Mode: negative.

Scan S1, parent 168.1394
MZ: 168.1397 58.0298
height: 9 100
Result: C10H18NO-; most likely C10H19NO as [M-H]-. No structure assigned. (p = 0.92). CE 27.5.
Peak formulas, by exact mass: 58.0298: C2H4NO-; 168.1397: C10H18NO- precursor

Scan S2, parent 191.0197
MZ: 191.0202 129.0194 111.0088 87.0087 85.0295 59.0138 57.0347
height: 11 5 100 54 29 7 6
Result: Putatively Citric acid (C6H8O7, [M-H]-): O=C(O)CC(O)(CC(=O)O)C(=O)O. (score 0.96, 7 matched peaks). CE 27.5.
Peak formulas, by exact mass: 57.0347: C3H5O-; 85.0295: C4H5O2-; 87.0087: C3H3O3-; 111.0088: C5H3O3- loss of CH4O4; 129.0194: C5H5O4- loss of CH2O3; 191.0202: C6H7O7- precursor

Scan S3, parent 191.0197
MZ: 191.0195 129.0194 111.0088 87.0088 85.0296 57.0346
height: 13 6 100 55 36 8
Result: C6H8O7, seen as [M-H]-. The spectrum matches Citric acid, O=C(O)CC(O)(CC(=O)O)C(=O)O (MSI level 2). (Organic acids and derivatives / Carboxylic acids and derivatives). CE 27.5.
Peak formulas, by exact mass: 57.0346: C3H5O-; 85.0296: C4H5O2-; 87.0088: C3H3O3-; 111.0088: C5H3O3- loss of CH4O4; 129.0194: C5H5O4- loss of CH2O3; 191.0195: C6H7O7- precursor

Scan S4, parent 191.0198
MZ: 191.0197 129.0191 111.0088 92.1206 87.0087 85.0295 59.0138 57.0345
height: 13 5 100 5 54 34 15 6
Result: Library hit: Citric acid; C6H8O7; [M-H]-; C(C(=O)O)C(O)(CC(=O)O)C(=O)O. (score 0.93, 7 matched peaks). CE 27.5.
Peak formulas, by exact mass: 57.0345: C3H5O-; 85.0295: C4H5O2-; 87.0087: C3H3O3-; 111.0088: C5H3O3- loss of CH4O4; 129.0191: C5H5O4- loss of CH2O3; 191.0197: C6H7O7- precursor

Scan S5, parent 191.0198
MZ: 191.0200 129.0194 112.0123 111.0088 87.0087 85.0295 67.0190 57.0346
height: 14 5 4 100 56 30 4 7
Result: Putatively Citric acid (C6H8O7, [M-H]-): O=C(O)CC(O)(CC(=O)O)C(=O)O. Belongs to Organic acids and derivatives > Carboxylic acids and derivatives. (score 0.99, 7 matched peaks). CE 27.5.
Peak formulas, by exact mass: 57.0346: C3H5O-; 85.0295: C4H5O2-; 87.0087: C3H3O3-; 111.0088: C5H3O3- loss of CH4O4; 129.0194: C5H5O4- loss of CH2O3; 191.0200: C6H7O7- precursor

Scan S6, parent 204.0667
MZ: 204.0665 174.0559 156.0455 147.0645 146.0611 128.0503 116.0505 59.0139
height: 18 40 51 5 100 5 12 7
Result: Ion formula C11H10NO3-; adduct and structure open. Class: Indoles and derivatives. (p = 0.99). CE 27.5.
Peak formulas, by exact mass: 59.0139: C2H3O2-; 116.0505: C8H6N- loss of C3H4O3; 128.0503: C9H6N- loss of C2H4O3; 146.0611: C9H8NO- loss of C2H2O2; 156.0455: C10H6NO- loss of CH4O2; 174.0559: C10H8NO2- loss of CH2O; 204.0665: C11H10NO3- precursor

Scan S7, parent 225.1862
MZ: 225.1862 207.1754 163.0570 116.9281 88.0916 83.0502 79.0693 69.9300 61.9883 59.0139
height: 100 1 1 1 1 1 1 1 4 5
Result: Ion formula C14H25O2-; adduct and structure open. (p = 1.00). CE 27.5.
Peak formulas, by exact mass: 59.0139: C2H3O2-; 83.0502: C5H7O-; 207.1754: C14H23O- loss of H2O; 225.1862: C14H25O2- precursor

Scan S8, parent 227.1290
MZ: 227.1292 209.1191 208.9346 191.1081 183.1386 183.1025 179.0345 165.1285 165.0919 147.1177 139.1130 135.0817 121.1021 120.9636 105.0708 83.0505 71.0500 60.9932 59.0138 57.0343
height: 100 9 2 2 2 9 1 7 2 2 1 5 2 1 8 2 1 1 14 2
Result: Ion formula C12H19O4-; adduct and structure open. (p = 1.00). CE 27.5.
Peak formulas, by exact mass: 57.0343: C3H5O-; 59.0138: C2H3O2-; 60.9932: CHO3-; 71.0500: C4H7O-; 83.0505: C5H7O-; 105.0708: C8H9-; 121.1021: C9H13-; 135.0817: C9H11O- loss of C3H8O3; 139.1130: C9H15O- loss of C3H4O3; 147.1177: C11H15- loss of CH4O4; 165.0919: C10H13O2- loss of C2H6O2; 165.1285: C11H17O- loss of CH2O3; 183.1025: C10H15O3- loss of C2H4O; 183.1386: C11H19O2- loss of CO2; 191.1081: C12H15O2- loss of 2 H2O; 227.1292: C12H19O4- precursor

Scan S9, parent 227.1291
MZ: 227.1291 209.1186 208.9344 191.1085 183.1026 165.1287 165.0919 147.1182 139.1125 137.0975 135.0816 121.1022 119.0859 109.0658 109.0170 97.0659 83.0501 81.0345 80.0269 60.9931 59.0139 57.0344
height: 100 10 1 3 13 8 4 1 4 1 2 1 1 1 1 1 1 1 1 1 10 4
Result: Ion formula C12H19O4-; adduct and structure open. (p = 1.00). CE 27.5.
Peak formulas, by exact mass: 57.0344: C3H5O-; 59.0139: C2H3O2-; 60.9931: CHO3-; 81.0345: C5H5O-; 83.0501: C5H7O-; 97.0659: C6H9O-; 109.0658: C7H9O-; 119.0859: C9H11-; 121.1022: C9H13-; 135.0816: C9H11O- loss of C3H8O3; 137.0975: C9H13O- loss of C3H6O3; 139.1125: C9H15O- loss of C3H4O3; 147.1182: C11H15- loss of CH4O4; 165.0919: C10H13O2- loss of C2H6O2; 165.1287: C11H17O- loss of CH2O3; 183.1026: C10H15O3- loss of C2H4O; 191.1085: C12H15O2- loss of 2 H2O; 209.1186: C12H17O3- loss of H2O; 227.1291: C12H19O4- precursor

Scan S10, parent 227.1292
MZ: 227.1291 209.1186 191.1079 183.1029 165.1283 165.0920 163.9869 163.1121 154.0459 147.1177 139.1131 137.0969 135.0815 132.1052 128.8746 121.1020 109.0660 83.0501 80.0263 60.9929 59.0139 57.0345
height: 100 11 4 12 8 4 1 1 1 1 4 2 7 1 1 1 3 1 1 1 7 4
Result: Ion formula C12H19O4-; adduct and structure open. (p = 1.00). CE 27.5.
Peak formulas, by exact mass: 57.0345: C3H5O-; 59.0139: C2H3O2-; 60.9929: CHO3-; 83.0501: C5H7O-; 109.0660: C7H9O-; 121.1020: C9H13-; 135.0815: C9H11O- loss of C3H8O3; 137.0969: C9H13O- loss of C3H6O3; 139.1131: C9H15O- loss of C3H4O3; 147.1177: C11H15- loss of CH4O4; 163.1121: C11H15O- loss of CH2O2 + H2O; 165.0920: C10H13O2- loss of C2H6O2; 165.1283: C11H17O- loss of CH2O3; 183.1029: C10H15O3- loss of C2H4O; 191.1079: C12H15O2- loss of 2 H2O; 209.1186: C12H17O3- loss of H2O; 227.1291: C12H19O4- precursor

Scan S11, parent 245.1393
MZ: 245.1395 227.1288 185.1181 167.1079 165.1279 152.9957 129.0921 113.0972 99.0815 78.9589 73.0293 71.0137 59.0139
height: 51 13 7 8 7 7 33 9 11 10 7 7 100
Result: Ion formula C12H21O5-; adduct and structure open. (p = 1.00). CE 27.5.
Peak formulas, by exact mass: 59.0139: C2H3O2-; 71.0137: C3H3O2-; 73.0293: C3H5O2-; 99.0815: C6H11O-; 113.0972: C7H13O-; 129.0921: C7H13O2-; 165.1279: C11H17O- loss of CH4O4; 167.1079: C10H15O2- loss of C2H6O3; 185.1181: C10H17O3- loss of C2H4O2; 227.1288: C12H19O4- loss of H2O; 245.1395: C12H21O5- precursor

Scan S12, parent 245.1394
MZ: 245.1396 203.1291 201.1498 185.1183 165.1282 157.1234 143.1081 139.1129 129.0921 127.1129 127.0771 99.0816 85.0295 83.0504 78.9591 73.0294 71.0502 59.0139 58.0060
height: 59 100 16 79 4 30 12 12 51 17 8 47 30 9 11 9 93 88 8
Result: Ion formula C12H21O5-; adduct and structure open. (p = 1.00). CE 27.5.
Peak formulas, by exact mass: 59.0139: C2H3O2-; 71.0502: C4H7O-; 73.0294: C3H5O2-; 83.0504: C5H7O-; 85.0295: C4H5O2-; 99.0816: C6H11O-; 127.0771: C7H11O2-; 127.1129: C8H15O-; 129.0921: C7H13O2-; 139.1129: C9H15O-; 143.1081: C8H15O2-; 157.1234: C9H17O2- loss of C3H4O3; 165.1282: C11H17O- loss of CH4O4; 185.1183: C10H17O3- loss of C2H4O2; 201.1498: C11H21O3- loss of CO2; 203.1291: C10H19O4- loss of C2H2O; 245.1396: C12H21O5- precursor

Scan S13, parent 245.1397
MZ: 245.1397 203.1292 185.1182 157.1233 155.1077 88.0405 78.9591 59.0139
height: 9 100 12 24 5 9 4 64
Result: Ion formula C12H21O5-; adduct and structure open. (p = 1.00). CE 27.5.
Peak formulas, by exact mass: 59.0139: C2H3O2-; 155.1077: C9H15O2- loss of C3H6O3; 157.1233: C9H17O2- loss of C3H4O3; 185.1182: C10H17O3- loss of C2H4O2; 203.1292: C10H19O4- loss of C2H2O; 245.1397: C12H21O5- precursor

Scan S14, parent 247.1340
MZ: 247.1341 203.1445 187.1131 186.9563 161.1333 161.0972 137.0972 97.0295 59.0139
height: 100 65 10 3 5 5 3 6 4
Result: Ion formula C15H19O3-; adduct and structure open. Class: Prenol lipids. (p = 1.00). CE 27.5.
Peak formulas, by exact mass: 59.0139: C2H3O2-; 97.0295: C5H5O2-; 137.0972: C9H13O-; 161.0972: C11H13O- loss of C4H6O2; 161.1333: C12H17- loss of C3H2O3; 187.1131: C13H15O- loss of C2H4O2; 203.1445: C14H19O- loss of CO2; 247.1341: C15H19O3- precursor

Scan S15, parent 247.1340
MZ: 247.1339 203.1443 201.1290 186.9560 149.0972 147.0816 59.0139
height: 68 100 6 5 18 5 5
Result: Ion formula C15H19O3-; adduct and structure open. Class: Prenol lipids. (p = 0.99). CE 27.5.
Peak formulas, by exact mass: 59.0139: C2H3O2-; 147.0816: C10H11O-; 149.0972: C10H13O- loss of C5H6O2; 201.1290: C14H17O- loss of CH2O2; 203.1443: C14H19O- loss of CO2; 247.1339: C15H19O3- precursor

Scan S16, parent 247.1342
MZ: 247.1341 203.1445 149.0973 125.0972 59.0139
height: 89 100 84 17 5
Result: Ion formula C15H19O3-; adduct and structure open. Class: Prenol lipids. (p = 0.99). CE 27.5.
Peak formulas, by exact mass: 59.0139: C2H3O2-; 125.0972: C8H13O-; 149.0973: C10H13O- loss of C5H6O2; 203.1445: C14H19O- loss of CO2; 247.1341: C15H19O3- precursor

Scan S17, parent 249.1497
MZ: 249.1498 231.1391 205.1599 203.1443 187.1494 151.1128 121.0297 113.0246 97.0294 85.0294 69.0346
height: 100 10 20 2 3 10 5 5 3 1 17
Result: Ion formula C15H21O3-; adduct and structure open. Class: Prenol lipids. (p = 1.00). CE 27.5.
Peak formulas, by exact mass: 69.0346: C4H5O-; 85.0294: C4H5O2-; 97.0294: C5H5O2-; 113.0246: C5H5O3-; 121.0297: C7H5O2-; 151.1128: C10H15O- loss of C5H6O2; 187.1494: C14H19- loss of CH2O3; 203.1443: C14H19O- loss of CH2O2; 205.1599: C14H21O- loss of CO2; 231.1391: C15H19O2- loss of H2O; 249.1498: C15H21O3- precursor

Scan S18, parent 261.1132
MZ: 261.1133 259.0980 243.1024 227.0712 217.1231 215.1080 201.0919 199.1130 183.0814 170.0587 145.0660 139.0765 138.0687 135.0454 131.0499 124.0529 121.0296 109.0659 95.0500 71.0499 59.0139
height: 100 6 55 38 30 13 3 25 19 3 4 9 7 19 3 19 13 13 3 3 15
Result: Ion formula C15H17O4-; adduct and structure open. (p = 1.00). CE 27.5.
Peak formulas, by exact mass: 59.0139: C2H3O2-; 71.0499: C4H7O-; 95.0500: C6H7O-; 109.0659: C7H9O-; 121.0296: C7H5O2-; 124.0529: C7H8O2-•; 131.0499: C9H7O-; 135.0454: C8H7O2-; 138.0687: C8H10O2-•; 139.0765: C8H11O2-; 145.0660: C10H9O-; 183.0814: C13H11O- loss of C2H6O3; 199.1130: C14H15O- loss of CH2O3; 201.0919: C13H13O2- loss of C2H4O2; 215.1080: C14H15O2- loss of CH2O2; 217.1231: C14H17O2- loss of CO2; 227.0712: C14H11O3- loss of CH6O; 243.1024: C15H15O3- loss of H2O; 261.1133: C15H17O4- precursor

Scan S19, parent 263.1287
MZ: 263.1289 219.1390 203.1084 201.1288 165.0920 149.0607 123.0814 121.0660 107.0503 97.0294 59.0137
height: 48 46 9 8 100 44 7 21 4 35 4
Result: Ion formula C15H19O4-; adduct and structure open. (p = 1.00). CE 27.5.
Peak formulas, by exact mass: 59.0137: C2H3O2-; 97.0294: C5H5O2-; 107.0503: C7H7O-; 121.0660: C8H9O-; 123.0814: C8H11O-; 149.0607: C9H9O2-; 165.0920: C10H13O2- loss of C5H6O2; 201.1288: C14H17O- loss of CH2O3; 203.1084: C13H15O2- loss of C2H4O2; 219.1390: C14H19O2- loss of CO2; 263.1289: C15H19O4- precursor

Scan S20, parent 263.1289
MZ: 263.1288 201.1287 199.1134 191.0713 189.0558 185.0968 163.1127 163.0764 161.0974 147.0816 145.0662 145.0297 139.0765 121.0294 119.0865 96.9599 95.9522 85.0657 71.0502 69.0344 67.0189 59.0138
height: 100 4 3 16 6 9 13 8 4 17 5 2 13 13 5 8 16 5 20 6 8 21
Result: Ion formula C15H19O4-; adduct and structure open. (p = 1.00). CE 27.5.
Peak formulas, by exact mass: 59.0138: C2H3O2-; 67.0189: C4H3O-; 69.0344: C4H5O-; 71.0502: C4H7O-; 85.0657: C5H9O-; 119.0865: C9H11-; 121.0294: C7H5O2-; 139.0765: C8H11O2-; 145.0297: C9H5O2-; 145.0662: C10H9O-; 147.0816: C10H11O-; 161.0974: C11H13O-; 163.0764: C10H11O2-; 163.1127: C11H15O-; 185.0968: C13H13O- loss of C2H6O3; 189.0558: C11H9O3- loss of C4H10O; 191.0713: C11H11O3- loss of C4H8O; 199.1134: C14H15O- loss of CH2O2 + H2O; 201.1287: C14H17O- loss of CH2O3; 263.1288: C15H19O4- precursor

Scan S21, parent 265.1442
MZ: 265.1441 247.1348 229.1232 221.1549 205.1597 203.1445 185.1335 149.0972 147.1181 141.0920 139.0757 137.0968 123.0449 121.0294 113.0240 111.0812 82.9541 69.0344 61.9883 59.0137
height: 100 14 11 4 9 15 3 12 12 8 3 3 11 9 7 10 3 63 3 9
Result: Ion formula C15H21O4-; adduct and structure open. (p = 1.00). CE 27.5.
Peak formulas, by exact mass: 59.0137: C2H3O2-; 69.0344: C4H5O-; 111.0812: C7H11O-; 113.0240: C5H5O3-; 121.0294: C7H5O2-; 123.0449: C7H7O2-; 137.0968: C9H13O-; 139.0757: C8H11O2-; 141.0920: C8H13O2-; 147.1181: C11H15-; 149.0972: C10H13O-; 185.1335: C14H17- loss of CH4O4; 203.1445: C14H19O- loss of CH2O3; 221.1549: C14H21O2- loss of CO2; 229.1232: C15H17O2- loss of 2 H2O; 265.1441: C15H21O4- precursor

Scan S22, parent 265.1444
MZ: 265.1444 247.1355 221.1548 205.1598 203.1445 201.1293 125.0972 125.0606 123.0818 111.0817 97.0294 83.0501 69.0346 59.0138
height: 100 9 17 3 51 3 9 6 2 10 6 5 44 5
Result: Ion formula C15H21O4-; adduct and structure open. (p = 1.00). CE 27.5.
Peak formulas, by exact mass: 59.0138: C2H3O2-; 69.0346: C4H5O-; 83.0501: C5H7O-; 97.0294: C5H5O2-; 111.0817: C7H11O-; 123.0818: C8H11O-; 125.0606: C7H9O2-; 125.0972: C8H13O-; 203.1445: C14H19O- loss of CH2O3; 221.1548: C14H21O2- loss of CO2; 265.1444: C15H21O4- precursor

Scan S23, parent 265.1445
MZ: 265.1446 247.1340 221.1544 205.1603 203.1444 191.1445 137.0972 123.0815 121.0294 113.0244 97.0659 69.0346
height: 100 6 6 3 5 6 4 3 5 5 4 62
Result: Ion formula C15H21O4-; adduct and structure open. (p = 1.00). CE 27.5.
Peak formulas, by exact mass: 69.0346: C4H5O-; 97.0659: C6H9O-; 113.0244: C5H5O3-; 121.0294: C7H5O2-; 123.0815: C8H11O-; 137.0972: C9H13O-; 191.1445: C13H19O- loss of C2H2O3; 203.1444: C14H19O- loss of CH2O3; 221.1544: C14H21O2- loss of CO2; 247.1340: C15H19O3- loss of H2O; 265.1446: C15H21O4- precursor

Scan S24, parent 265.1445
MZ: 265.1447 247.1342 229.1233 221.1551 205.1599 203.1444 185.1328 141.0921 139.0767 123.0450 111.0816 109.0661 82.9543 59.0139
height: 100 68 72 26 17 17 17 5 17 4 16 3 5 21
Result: Ion formula C15H21O4-; adduct and structure open. Class: Prenol lipids. (p = 1.00). CE 27.5.
Peak formulas, by exact mass: 59.0139: C2H3O2-; 109.0661: C7H9O-; 111.0816: C7H11O-; 123.0450: C7H7O2-; 139.0767: C8H11O2-; 141.0921: C8H13O2-; 185.1328: C14H17- loss of CH4O4; 203.1444: C14H19O- loss of CH2O3; 221.1551: C14H21O2- loss of CO2; 229.1233: C15H17O2- loss of 2 H2O; 247.1342: C15H19O3- loss of H2O; 265.1447: C15H21O4- precursor

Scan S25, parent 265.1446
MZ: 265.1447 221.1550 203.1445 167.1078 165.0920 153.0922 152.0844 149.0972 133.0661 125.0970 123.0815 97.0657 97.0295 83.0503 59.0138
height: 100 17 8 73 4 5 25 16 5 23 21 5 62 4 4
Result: Ion formula C15H21O4-; adduct and structure open. (p = 1.00). CE 27.5.
Peak formulas, by exact mass: 59.0138: C2H3O2-; 83.0503: C5H7O-; 97.0295: C5H5O2-; 97.0657: C6H9O-; 123.0815: C8H11O-; 125.0970: C8H13O-; 133.0661: C9H9O-; 149.0972: C10H13O-; 152.0844: C9H12O2-•; 153.0922: C9H13O2-; 165.0920: C10H13O2-; 167.1078: C10H15O2- loss of C5H6O2; 203.1445: C14H19O- loss of CH2O3; 221.1550: C14H21O2- loss of CO2; 265.1447: C15H21O4- precursor

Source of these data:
Study organism: Zea mays
Instrument: Q Exactive
Data set: Reference metabolome of Zea mays, several tissues, redundant spectra removed
